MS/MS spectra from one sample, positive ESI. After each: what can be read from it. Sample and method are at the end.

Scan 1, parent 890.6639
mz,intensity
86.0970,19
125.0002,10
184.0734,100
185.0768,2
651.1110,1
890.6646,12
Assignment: Lipid: PC 44:6 (C52H92NO8P, [M+H]+). RT = 15.4 min.
Peak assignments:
  86.0970 C5H12N+
  125.0002 C2H6O4P+
  184.0734 C5H15NO4P+
  890.6646 C52H93NO8P+ precursor

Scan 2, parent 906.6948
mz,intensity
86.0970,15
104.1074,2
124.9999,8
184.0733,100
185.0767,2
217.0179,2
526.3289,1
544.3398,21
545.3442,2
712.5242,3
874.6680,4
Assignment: Composition C53H97NO8P+; not identified further. RT = 15.6 min.
Peak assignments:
  86.0970 C5H12N+
  124.9999 C2H6O4P+
  184.0733 C5H15NO4P+

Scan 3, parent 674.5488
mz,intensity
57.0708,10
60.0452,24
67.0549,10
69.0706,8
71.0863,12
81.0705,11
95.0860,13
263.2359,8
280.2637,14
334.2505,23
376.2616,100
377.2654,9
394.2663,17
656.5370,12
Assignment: Formula C38H76NO6P ([M+H]+), rings plus double bonds: 2. No structure assigned. RT = 15.8 min.
Peak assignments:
  57.0708 C4H9+
  60.0452 C2H6NO+
  67.0549 C5H7+
  69.0706 C5H9+
  71.0863 C5H11+
  81.0705 C6H9+
  95.0860 C7H11+
  280.2637 C18H34NO+
  334.2505 C21H34O3+•
  376.2616 C19H39NO4P+

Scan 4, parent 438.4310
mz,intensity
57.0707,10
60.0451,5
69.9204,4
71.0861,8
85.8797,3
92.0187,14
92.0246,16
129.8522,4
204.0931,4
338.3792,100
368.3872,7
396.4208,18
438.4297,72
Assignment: Composition C28H56NO2+; not identified further. RT = 15.9 min.
Peak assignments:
  57.0707 C4H9+
  60.0451 C2H6NO+
  71.0861 C5H11+
  338.3792 C23H48N+ (loss of C5H8O2)
  396.4208 C26H54NO+ (loss of C2H2O)
  438.4297 C28H56NO2+ precursor

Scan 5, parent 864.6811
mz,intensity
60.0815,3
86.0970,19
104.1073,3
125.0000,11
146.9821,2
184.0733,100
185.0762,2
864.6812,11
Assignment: Formula only (level 4): ion C51H95NO7P+; adduct uncertain. RT = 16.0 min.
Peak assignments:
  86.0970 C5H12N+
  125.0000 C2H6O4P+
  184.0733 C5H15NO4P+
  864.6812 C51H95NO7P+ precursor

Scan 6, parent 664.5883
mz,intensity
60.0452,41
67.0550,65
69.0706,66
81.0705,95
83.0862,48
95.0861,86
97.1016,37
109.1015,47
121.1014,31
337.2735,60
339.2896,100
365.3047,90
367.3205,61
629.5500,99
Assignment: Composition C41H78NO5+; not identified further. Likely class: Glycerolipids. RT = 16.1 min.
Peak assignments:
  67.0550 C5H7+
  69.0706 C5H9+
  81.0705 C6H9+
  83.0862 C6H11+
  95.0861 C7H11+
  97.1016 C7H13+
  109.1015 C8H13+
  121.1014 C9H13+
  339.2896 C21H39O3+

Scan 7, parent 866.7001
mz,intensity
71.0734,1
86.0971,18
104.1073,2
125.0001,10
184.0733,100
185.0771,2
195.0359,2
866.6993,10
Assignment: Formula only (level 4): ion C51H97NO7P+; adduct uncertain. RT = 16.5 min.
Peak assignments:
  86.0971 C5H12N+
  125.0001 C2H6O4P+
  184.0733 C5H15NO4P+
  866.6993 C51H97NO7P+ precursor

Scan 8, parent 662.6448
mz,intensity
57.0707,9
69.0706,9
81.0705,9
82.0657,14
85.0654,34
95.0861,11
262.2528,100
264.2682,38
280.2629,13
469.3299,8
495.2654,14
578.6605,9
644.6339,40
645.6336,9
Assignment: ceramide; Cer 43:2;O2; C43H83NO3; [M+H]+. RT = 16.9 min.
Peak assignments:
  57.0707 C4H9+
  69.0706 C5H9+
  81.0705 C6H9+
  82.0657 C5H8N+
  85.0654 C5H9O+
  95.0861 C7H11+
  578.6605 C40H84N+ (loss of C3O3)

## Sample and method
Organism: Homo sapiens
Acquired on: Q-Exactive MS
Study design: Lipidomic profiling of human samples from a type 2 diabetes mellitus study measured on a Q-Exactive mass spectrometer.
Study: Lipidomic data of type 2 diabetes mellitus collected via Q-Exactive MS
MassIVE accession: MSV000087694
